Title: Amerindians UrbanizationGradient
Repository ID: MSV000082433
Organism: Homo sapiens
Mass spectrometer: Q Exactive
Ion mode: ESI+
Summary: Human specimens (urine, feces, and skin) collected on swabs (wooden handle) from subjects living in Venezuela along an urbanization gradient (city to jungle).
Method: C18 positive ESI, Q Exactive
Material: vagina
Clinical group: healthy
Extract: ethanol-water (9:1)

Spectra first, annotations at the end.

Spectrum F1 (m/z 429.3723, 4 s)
strong (>30%): 429.3729 [C29H49O2+ precursor]
medium (5-30%): 57.0704 [C4H9+] 69.0702 [C5H9+] 71.0859 [C5H11+] 81.0703 [C6H9+] 83.0856 [C6H11+] 85.1013 [C6H13+] 95.0855 [C7H11+] 97.0650 [C6H9O+] 97.1014 [C7H13+] 107.0854 [C8H11+] 109.1011 [C8H13+] 111.1168 [C8H15+] 121.1013 123.1163 [C9H15+] 130.0075 132.9963 173.1324 [C13H17+] 175.1120 [C12H15O+] 226.7804 292.3380 411.3622 [C29H47O+ (H2O lost)]
Spectrum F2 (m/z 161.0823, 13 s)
strong (>30%): 68.0499 [C4H6N+ (C4H3N3 lost)] 93.0449 [C5H5N2+ (C3H4N2 lost)] 120.0557 [C6H6N3+ (C2H3N lost)] 161.0824 [C8H9N4+ precursor]
medium (5-30%): 54.0344 [C3H4N+ (C5H5N3 lost)] 67.0295 [C3H3N2+ (C5H6N2 lost)] 69.0451 [C3H5N2+ (C5H4N2 lost)] 79.0293 [C4H3N2+ (C4H6N2 lost)] 92.0496 [C6H6N+ (C2H3N3 lost)] 95.0605 [C5H7N2+ (C3H2N2 lost)] 96.0445 107.0605 [C6H7N2+ (C2H2N2 lost)] 108.0559 [C5H6N3+ (C3H3N lost)] 111.0554 119.0605 [C7H7N2+ (CH2N2 lost)] 121.0637 [C6H7N3+•] 134.0713 [C7H8N3+ (HCN lost)]
weak (<5%): 66.0342 [C4H4N+ (C4H5N3 lost)] 94.0401 [C4H4N3+ (C4H5N lost)] 105.0448 [C6H5N2+ (C2H4N2 lost)] 136.0505
Spectrum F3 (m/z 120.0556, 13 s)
strong (>30%): 79.0293 [C4H3N2+ (C2H3N lost)] 120.0557 [C6H6N3+ precursor]
medium (5-30%): 52.0188 [C3H2N+ (C3H4N2 lost)] 68.0499 93.0449 [C5H5N2+ (HCN lost)]
weak (<5%): 66.0342 [C4H4N+ (C2H2N2 lost)] 91.0544
Spectrum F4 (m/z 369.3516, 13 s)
strong (>30%): 81.0701 [C6H9+] 95.0856 [C7H11+] 109.1013 [C8H13+] 135.1169 [C10H15+] 147.1170 [C11H15+] 161.1326 [C12H17+] 369.3519 [C27H45+ precursor]
medium (5-30%): 57.0705 [C4H9+] 69.0703 [C5H9+] 71.0859 [C5H11+] 83.0858 [C6H11+] 93.0703 [C7H9+] 97.1013 [C7H13+] 105.0698 [C8H9+] 107.0856 [C8H11+] 111.1169 [C8H15+] 121.1010 123.1168 [C9H15+] 133.1013 149.1327 [C11H17+] 175.1486 [C13H19+ (C14H26 lost)] 215.1797 [C16H23+ (C11H22 lost)]
Spectrum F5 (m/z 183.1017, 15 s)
strong (>30%): 81.0701 [C6H9+ (C4H6O3 lost)] 95.0492 [C6H7O+ (C4H8O2 lost)] 95.0857 [C7H11+ (C3H4O3 lost)] 97.0649 [C6H9O+ (C4H6O2 lost)] 99.0440 [C5H7O2+ (C5H8O lost)] 109.1011 [C8H13+ (C2H2O3 lost)] 119.0858 [C9H11+ (CH2O2 + H2O lost)] 123.0441 [C7H7O2+ (C3H8O lost)] 123.0805 [C8H11O+ (C2H4O2 lost)] 125.0599 [C7H9O2+ (C3H6O lost)] 137.0960 [C9H13O+ (CH2O2 lost)] 155.0705 [C8H11O3+ (C2H4 lost)] 165.0915 [C10H13O2+ (H2O lost)] 165.9781 183.1016 [C10H15O3+ precursor]
medium (5-30%): 57.0704 [C4H9+ (C6H6O3 lost)] 71.0495 [C4H7O+ (C6H8O2 lost)] 71.0858 [C5H11+ (C5H4O3 lost)] 93.0699 [C7H9+ (C3H6O3 lost)] 137.0601 [C8H9O2+ (C2H6O lost)] 140.0466 [C7H8O3+•] 147.0806 [C10H11O+ (2 H2O lost)]
Spectrum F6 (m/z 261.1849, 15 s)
strong (>30%): 57.0704 [C4H9+] 261.1846 [C17H25O2+ precursor]
medium (5-30%): 149.0237 205.1224 [C13H17O2+ (C4H8 lost)]
weak (<5%): 71.0859 [C5H11+ (C12H14O2 lost)] 81.0699 [C6H9+ (C11H16O2 lost)] 95.0858 [C7H11+ (C10H14O2 lost)] 95.8758 152.9424
Spectrum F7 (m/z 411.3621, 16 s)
strong (>30%): 411.3632 [C29H47O+ precursor]
medium (5-30%): 71.0858 [C5H11+] 81.0700 [C6H9+] 95.0855 [C7H11+] 107.0852 [C8H11+] 109.1011 [C8H13+] 119.0867 121.1009 135.1170 [C10H15+] 157.1018 [C12H13+] 159.1166 [C12H15+] 191.0344
weak (<5%): 58.9324 60.9556
Spectrum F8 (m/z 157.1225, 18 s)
strong (>30%): 55.0548 [C4H7+ (C5H10O2 lost)] 69.0703 [C5H9+ (C4H8O2 lost)] 83.0857 [C6H11+ (C3H6O2 lost)] 93.0700 [C7H9+ (C2H8O2 lost)] 97.0648 [C6H9O+ (C3H8O lost)] 97.1015 [C7H13+ (C2H4O2 lost)]
medium (5-30%): 57.0704 [C4H9+ (C5H8O2 lost)] 67.0546 [C5H7+ (C4H10O2 lost)] 71.0861 [C5H11+ (C4H6O2 lost)] 79.0544 [C6H7+ (C3H10O2 lost)] 81.0702 [C6H9+ (C3H8O2 lost)] 83.0495 [C5H7O+ (C4H10O lost)] 95.0856 [C7H11+ (C2H6O2 lost)] 111.0805 [C7H11O+ (C2H6O lost)] 121.1013 139.0753 139.1119 [C9H15O+ (H2O lost)] 157.1229 [C9H17O2+ precursor]
weak (<5%): 55.0182 [C3H3O+ (C6H14O lost)] 57.0340 [C3H5O+ (C6H12O lost)] 71.0495 [C4H7O+ (C5H10O lost)] 111.0446
Spectrum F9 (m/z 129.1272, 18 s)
strong (>30%): 55.0548 [C4H7+ (C4H10O lost)] 69.0703 [C5H9+ (C3H8O lost)]
medium (5-30%): 59.0497 [C3H7O+ (C5H10 lost)] 83.0493 83.0857 [C6H11+ (C2H6O lost)] 84.0445 111.0805
Spectrum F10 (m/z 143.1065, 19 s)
strong (>30%): 55.0548 [C4H7+ (C4H8O2 lost)] 69.0703 [C5H9+ (C3H6O2 lost)] 71.0496 [C4H7O+ (C4H8O lost)] 83.0857 [C6H11+ (C2H4O2 lost)] 97.1013 [C7H13+ (CH2O2 lost)]
medium (5-30%): 57.0704 [C4H9+ (C4H6O2 lost)] 69.0339 [C4H5O+ (C4H10O lost)] 73.0288 [C3H5O2+ (C5H10 lost)] 79.0546 [C6H7+ (C2H8O2 lost)] 81.0701 [C6H9+ (C2H6O2 lost)] 83.0493 [C5H7O+ (C3H8O lost)] 85.0649 [C5H9O+ (C3H6O lost)] 97.0648 [C6H9O+ (C2H6O lost)] 98.0716 107.0856 [C8H11+ (2 H2O lost)] 125.0962 [C8H13O+ (H2O lost)] 143.1070 [C8H15O2+ precursor]
weak (<5%): 102.0911
Spectrum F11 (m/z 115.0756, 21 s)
strong (>30%): 55.0548 [C4H7+ (C2H4O2 lost)] 69.0702 [C5H9+ (CH2O2 lost)]
medium (5-30%): 55.0184 69.0338 [C4H5O+ (C2H6O lost)] 73.0651 [C4H9O+ (C2H2O lost)] 97.0649 [C6H9O+ (H2O lost)] 115.0757 [C6H11O2+ precursor]
weak (<5%): 59.0497 [C3H7O+ (C3H4O lost)] 70.0654 74.0967 97.1011
Spectrum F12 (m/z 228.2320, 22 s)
strong (>30%): 228.2324 [C14H30NO+ precursor]
medium (5-30%): 57.0706 [C4H9+ (C10H21NO lost)] 69.0705 [C5H9+ (C9H21NO lost)] 83.0857 [C6H11+ (C8H19NO lost)] 97.1011 [C7H13+ (C7H17NO lost)] 109.1013 [C8H13+ (C6H17NO lost)]
weak (<5%): 53.8919 55.0549 [C4H7+ (C10H23NO lost)] 59.9682 67.0547 [C5H7+ (C9H23NO lost)] 71.0860 [C5H11+ (C9H19NO lost)] 81.0701 [C6H9+ (C8H21NO lost)] 95.0857 [C7H11+ (C7H19NO lost)] 123.0814 133.1013 135.1171 159.1175 173.1329
Spectrum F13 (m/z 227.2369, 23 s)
strong (>30%): 55.0549 [C4H7+ (C11H24O lost)] 57.0705 [C4H9+ (C11H22O lost)] 69.0703 [C5H9+ (C10H22O lost)] 81.0701 [C6H9+ (C9H22O lost)] 83.0858 [C6H11+ (C9H20O lost)] 97.1013 [C7H13+ (C8H18O lost)] 123.0808
medium (5-30%): 71.0495 [C4H7O+ (C11H24 lost)] 71.0861 [C5H11+ (C10H20O lost)] 85.1015 [C6H13+ (C9H18O lost)] 93.0701 95.0855 [C7H11+ (C8H20O lost)] 99.0442 107.0853 109.1013 [C8H13+ (C7H18O lost)] 121.1016 125.0960 127.1120 [C8H15O+ (C7H16 lost)] 135.1174 149.0961 151.1122 167.1069
Spectrum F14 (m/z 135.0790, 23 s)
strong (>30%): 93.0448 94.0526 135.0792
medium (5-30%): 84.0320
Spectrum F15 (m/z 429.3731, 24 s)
strong (>30%): 429.3732 [C29H49O2+ precursor]
medium (5-30%): 57.0707 [C4H9+] 69.0705 [C5H9+] 71.0859 [C5H11+] 81.0701 [C6H9+] 83.0856 [C6H11+] 85.1015 [C6H13+] 95.0855 [C7H11+] 109.1010 [C8H13+] 121.1016 123.1171 [C9H15+] 133.1021 135.1167 [C10H15+] 149.1322 [C11H17+] 159.1175 [C12H15+] 161.0956 [C11H13O+] 163.1119 [C11H15O+] 175.1116 [C12H15O+] 230.2735 305.3607 393.3516 [C29H45+ (2 H2O lost)] 411.3629 [C29H47O+ (H2O lost)]
Spectrum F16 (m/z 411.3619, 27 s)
strong (>30%): 411.3622 [C29H47O+ precursor]
medium (5-30%): 71.0860 [C5H11+] 81.0700 [C6H9+] 95.0857 [C7H11+] 97.1014 [C7H13+] 121.1014 133.1006
weak (<5%): 58.9130 107.0852 [C8H11+] 127.0761 147.1167 [C11H15+]
Spectrum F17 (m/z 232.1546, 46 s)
strong (>30%): 85.0286 [C4H5O2+ (C7H17NO2 lost)] 232.1546 [C11H22NO4+ precursor]
medium (5-30%): 60.0813 [C3H10N+ (C8H12O4 lost)] 86.0966 173.0811 [C8H13O4+ (C3H9N lost)]
Spectrum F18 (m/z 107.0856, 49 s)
strong (>30%): 56.9654 79.0546 [C6H7+ (C2H4 lost)] 91.0544 [C7H7+ (CH4 lost)] 105.0702 107.0857 [C8H11+ precursor]
medium (5-30%): 87.0043 91.0228 95.0312 95.0492 97.0076
weak (<5%): 65.0391 [C5H5+ (C3H6 lost)]
Spectrum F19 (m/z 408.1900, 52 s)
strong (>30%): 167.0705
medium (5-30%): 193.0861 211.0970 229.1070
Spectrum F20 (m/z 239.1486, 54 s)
strong (>30%): 89.0599 [C4H9O2+ (C6H14O4 lost)] 133.0860
medium (5-30%): 239.1492 [C10H23O6+ precursor]
Spectrum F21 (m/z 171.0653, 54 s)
strong (>30%): 89.0711 111.0442 [C6H7O2+ (C2H4O2 lost)] 139.0392 [C7H7O3+ (CH4O lost)]
medium (5-30%): 55.0548 [C4H7+ (C4H4O4 lost)] 72.0448 79.0546 [C6H7+ (C2H4O4 lost)] 81.0701 [C6H9+ (C2H2O4 lost)] 83.0494 [C5H7O+ (C3H4O3 lost)] 83.0858 [C6H11+ (C2O4 lost)] 88.9528 97.0649 [C6H9O+ (C2H2O3 lost)] 97.1013 107.0856 111.0806 118.0463 125.0599 [C7H9O2+ (CH2O2 lost)] 125.0963 130.9664 148.9772 153.0914 155.0340 [C7H7O4+ (CH4 lost)] 171.0657 [C8H11O4+ precursor]
Spectrum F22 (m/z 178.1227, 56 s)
strong (>30%): 119.0493 [C8H7O+ (C3H9N lost)] 178.1229 [C11H16NO+ precursor]
medium (5-30%): 58.0657 [C3H8N+ (C8H8O lost)] 91.0543 [C7H7+ (C4H9NO lost)]
weak (<5%): 118.0466
Spectrum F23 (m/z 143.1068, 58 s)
strong (>30%): 71.0496 [C4H7O+ (C4H8O lost)] 85.0650 [C5H9O+ (C3H6O lost)] 107.0857 [C8H11+ (2 H2O lost)] 125.0963 [C8H13O+ (H2O lost)]
medium (5-30%): 55.0548 [C4H7+ (C4H8O2 lost)] 57.0704 [C4H9+ (C4H6O2 lost)] 69.0339 [C4H5O+ (C4H10O lost)] 73.0652 [C4H9O+ (C4H6O lost)] 81.0702 [C6H9+ (C2H6O2 lost)] 83.0494 [C5H7O+ (C3H8O lost)] 83.0858 [C6H11+ (C2H4O2 lost)] 84.9599 97.1013 [C7H13+ (CH2O2 lost)] 143.1069 [C8H15O2+ precursor]
weak (<5%): 67.0547 [C5H7+ (C3H8O2 lost)]
Spectrum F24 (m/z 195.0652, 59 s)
strong (>30%): 121.0286 [C7H5O2+ (C3H6O2 lost)] 125.0599 [C7H9O2+ (C3H2O2 lost)] 135.0442 [C8H7O2+ (C2H4O2 lost)] 153.0550 [C8H9O3+ (C2H2O lost)]
medium (5-30%): 58.0657 89.0599 93.0702 [C7H9+ (C3H2O4 lost)] 107.0494 [C7H7O+ (C3H4O3 lost)] 107.0857 [C8H11+ (C2O4 lost)] 109.9587 111.0444 [C6H7O2+ (C4H4O2 lost)] 113.9637 118.0464 131.9743 135.0807 136.0474 137.0598 [C8H9O2+ (C2H2O2 lost)] 149.0600 [C9H9O2+ (CH2O2 lost)] 149.0968 165.0550 [C9H9O3+ (CH2O lost)] 172.9536 195.0650 [C10H11O4+ precursor]
Spectrum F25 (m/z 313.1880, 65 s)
strong (>30%): 57.0340 [C3H5O+] 89.0599 [C4H9O2+] 101.0598 [C5H9O2+] 133.0861 145.0860 [C7H13O3+ (C6H16O5 lost)]
medium (5-30%): 84.9601 87.0443 [C4H7O2+] 104.0532 107.0705 [C4H11O3+] 114.0917 151.0394 [C8H7O3+ (C5H22O5 lost)] 151.0965 [C6H15O4+ (C7H14O4 lost)] 185.0124 192.9107 248.9006 248.9740 266.9116 266.9844
weak (<5%): 59.0499 [C3H7O+] 136.0755 183.0992 267.0504

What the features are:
F1 (429.3723): Ion formula C29H49O2+; adduct and structure open.
F2 (161.0823): Ion formula C8H9N4+; adduct and structure open.
F3 (120.0556): Ion formula C6H6N3+; adduct and structure open.
F4 (369.3516): Ion formula C27H45+; adduct and structure open. Likely class: Steroids and steroid derivatives.
F5 (183.1017): Ion formula C10H15O3+; adduct and structure open.
F6 (261.1849): Ion formula C17H25O2+; adduct and structure open.
Structure candidates for C17H24O2 [M+H]+, most likely first: 1-(3,5-ditert-butyl-4-hydroxyphenyl)prop-2-en-1-one, C=CC(=O)c1cc(C(C)(C)C)c(O)c(C(C)(C)C)c1: 0.08 | 6,8-ditert-butyl-3,4-dihydrochromen-2-one, CC(C)(C)c1cc2c(c(C(C)(C)C)c1)OC(=O)CC2: 0.03 | CC(=O)c1cc(C(C)(C)C)c(C=O)c(C(C)(C)C)c1 (in silico): 0.03 | none of these: 0.86
F7 (411.3621): Ion formula C29H47O+; adduct and structure open. Likely class: Steroids and steroid derivatives.
F8 (157.1225): Likely formula C9H16O2 ([M+H]+, ion C9H17O2+). Likely class: Lactones.
Structure candidates for C9H16O2 [M+H]+, most likely first: Hept-trans-2-en-1-yl acetate, CCCCC=CCOC(C)=O: 0.07 | hex-2-en-1-yl propanoate, CCCC=CCOC(=O)CC: 0.06 | Delta-nonalactone, CCCCC1CCCC(=O)O1: 0.04 | Allyl hexanoate, C=CCOC(=O)CCCCC: 0.03 | none of these: 0.80
F9 (129.1272): Likely formula C8H16O ([M+H]+, ion C8H17O+).
Structure candidates for C8H16O [M+H]+, most likely first: 1-Octen-3-ol, C=CC(O)CCCCC: 0.10 | 3,4-dimethylhexanal, CCC(C)C(C)CC=O: 0.03 | none of these: 0.87
F10 (143.1065): Likely formula C8H14O2 ([M+H]+, ion C8H15O2+).
Structure candidates for C8H14O2 [M+H]+, most likely first: CCCC1CCCC(=O)O1: 0.10 | none of these: 0.90
F11 (115.0756): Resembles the [M+H]+ spectrum of Mevalolactone (CC1(O)CCOC(=O)C1, m/z 131.0703); the precursor differs by -O. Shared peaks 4, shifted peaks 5. Formula C6H10O2, [M+H]+. Probably one oxygen fewer (a deoxy form); the site is not known. The link is tentative.
F12 (228.2320): Ion formula C14H30NO+; adduct and structure open.
F13 (227.2369): Likely formula C15H30O ([M+H]+, ion C15H31O+).
F14 (135.0790): Unassigned.
F15 (429.3731): Ion formula C29H49O2+; adduct and structure open. Likely class: Steroids and steroid derivatives.
F16 (411.3619): Ion formula C29H47O+; adduct and structure open.
F17 (232.1546): C11H22NO4, seen as [M]+: CAR 4:0. Compound class: acylcarnitine.
F18 (107.0856): Ion formula C8H11+; adduct and structure open.
F19 (408.1900): No annotation.
F20 (239.1486): Ion formula C10H23O6+; adduct and structure open. Likely class: Organooxygen compounds. May be an in-source fragment.
F21 (171.0653): Likely formula C8H10O4 ([M+H]+, ion C8H11O4+).
F22 (178.1227): Ion formula C11H16NO+; adduct and structure open. Likely class: Benzene and substituted derivatives.
Structure candidates for C11H16NO [M]+, most likely first: (3-formylphenyl)methyl-trimethylazanium, C[N+](C)(C)Cc1cccc(C=O)c1: 0.31 | (2-formylphenyl)methyl-trimethylazanium, C[N+](C)(C)Cc1ccccc1C=O: 0.27 | trimethyl(phenacyl)azanium, C[N+](C)(C)CC(=O)c1ccccc1: 0.16 | (4-formylphenyl)methyl-trimethylazanium, C[N+](C)(C)Cc1ccc(C=O)cc1: 0.04 | none of these: 0.22
F23 (143.1068): Ion formula C8H15O2+; adduct and structure open.
F24 (195.0652): Best ion formula, uncertain: C10H11O4+.
F25 (313.1880): Likely formula C13H28O8 ([M+H]+, ion C13H29O8+). Likely class: Glycerolipids.
Structure candidates for C13H28O8 [M+H]+, most likely first: OCCOCCOCCOCC(O)COCCOCCO (in silico): 0.13 | OCCOCCOCCOCC(CO)OCCOCCO: 0.08 | OCCOCCOCC(COCCO)OCCOCCO: 0.04 | pentaerythritol ethoxylate (3/4 EO/OH), OCCOCC(COCCO)(COCCO)COCCO: 0.03 | none of these: 0.72
